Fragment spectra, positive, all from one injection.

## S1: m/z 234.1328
97.1018:8 C7H13+
101.0610:6
111.0446:19 C6H7O2+
125.0962:17 C8H13O+
143.1077:7
155.0710:11
173.0805:28 C8H13O4+ (loss of C2H7NO)
199.0978:7
217.1065:100 C10H17O5+ (loss of NH3)
218.1097:17
Interpretation: The ion is C10H20NO5+. RT = 2.9 min

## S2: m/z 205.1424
95.0863:11 C7H11+
97.0001:13
97.0648:56 C6H9O+
113.0920:17
123.0812:20
141.0912:100 C8H13O2+ (loss of C2H8O2)
142.0969:17
184.0783:11
187.1355:35
205.1447:36
Interpretation: The ion is C10H21O4+. RT = 3.0 min

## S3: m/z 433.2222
107.0493:60 C7H7O+
131.0493:18 C9H7O+
173.0942:16
185.0594:15 C12H9O2+
213.1261:14 C15H17O+
307.1677:100 C21H23O2+
308.1700:37
349.1797:38 C23H25O3+ (loss of CH8O4)
361.1796:31 C24H25O3+ (loss of H8O4)
379.1861:21
Interpretation: Likely formula C24H32O7 ([M+H]+, ion C24H33O7+). RT = 3.8 min

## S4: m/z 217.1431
97.1001:24 C7H13+
107.0877:12
125.0948:37 C8H13O+ (loss of C3H8O3)
126.1024:9
135.0805:6 C9H11O+ (loss of C2H10O3)
153.0898:10 C9H13O2+ (loss of C2H8O2)
171.1337:7
189.1111:8 C9H17O4+ (loss of C2H4)
199.1314:17 C11H19O3+ (loss of H2O)
217.1428:100 C11H21O4+ (precursor)
Interpretation: The ion is C11H21O4+. RT = 4.5 min

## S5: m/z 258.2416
76.0765:34 C3H10NO+
85.1041:3
116.0685:3
127.0751:3 C7H11O2+
183.1683:4
201.9651:4
240.2286:17
241.2159:6 C15H29O2+ (loss of NH3)
244.1011:4
258.2419:100 C15H32NO2+ (precursor)
Interpretation: Likely formula C15H31NO2 ([M+H]+, ion C15H32NO2+). RT = 5.7 min.
Possible structures for C15H31NO2 [M+H]+ (probability): 0.07 NAE 13:0, CCCCCCCCCCCCC(=O)NCCO; 0.05 N-(3-hydroxypropyl)dodecanamide, CCCCCCCCCCCC(=O)NCCCO; 0.04 Lauric isopropanolamide, CCCCCCCCCCCC(=O)NCC(C)O; 0.84 other

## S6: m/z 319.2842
85.1007:6 C6H13+
89.0598:58
99.1165:6 C7H15+
107.0694:5 C4H11O3+
113.1325:7 C8H17+
127.1487:6 C9H19+
133.0862:28
151.0966:100 C6H15O4+
152.0997:10
319.2844:60 C18H39O4+ (precursor)
Interpretation: The ion is C18H39O4+. Class: Organooxygen compounds. RT = 6.0 min

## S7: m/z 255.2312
83.0849:28 C6H11+
135.1147:27
139.1111:26 C9H15O+
149.1299:37
153.1272:26 C10H17O+
163.1459:30
167.1402:23
219.2091:64 C16H27+ (loss of 2 H2O)
237.2198:100 C16H29O+ (loss of H2O)
255.2309:52 C16H31O2+ (precursor)
Interpretation: The ion is C16H31O2+. RT = 7.4 min

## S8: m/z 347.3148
83.0858:10 C6H11+
89.0589:68
97.0992:13
99.1105:14
107.0707:12 C4H11O3+
111.1182:10
133.0846:42
151.0955:100 C6H15O4+
152.0973:9
347.3169:40 C20H43O4+ (precursor)
Interpretation: Likely formula C20H42O4 ([M+H]+, ion C20H43O4+). Class: Organooxygen compounds. RT = 7.6 min.
Possible structures for C20H42O4 [M+H]+ (probability): 0.53 2-[2-(2-tetradecoxyethoxy)ethoxy]ethanol, CCCCCCCCCCCCCCOCCOCCOCCO; 0.47 other

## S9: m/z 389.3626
85.1014:100 C6H13+
99.1165:52 C7H15+
113.1322:72 C8H17+
117.0903:76 C6H13O2+
127.1480:68 C9H19+
141.1632:42 C10H21+
197.2254:65 C14H29+
255.2670:72 C17H35O+
313.3088:47 C20H41O2+ (loss of C3H8O2)
389.3609:35 C23H49O4+ (precursor)
Interpretation: Tentative composition C23H49O4+. RT = 8.5 min

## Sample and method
Organism or sample type: Homo sapiens
MS platform: maXis
Preparation in this study: Moist swabs (50% ethanol) extracted in ethanol-water 1:1; reverse phase C18 LC, positive electrospray on a maXis Impact HD QTOF; amitriptyline as internal standard.
Method: C18 reverse phase, ESI positive, maXis Impact HD
Material: skin swab, middle finger
Clinical group: healthy
Extract: ethanol-water (1:1)
Project: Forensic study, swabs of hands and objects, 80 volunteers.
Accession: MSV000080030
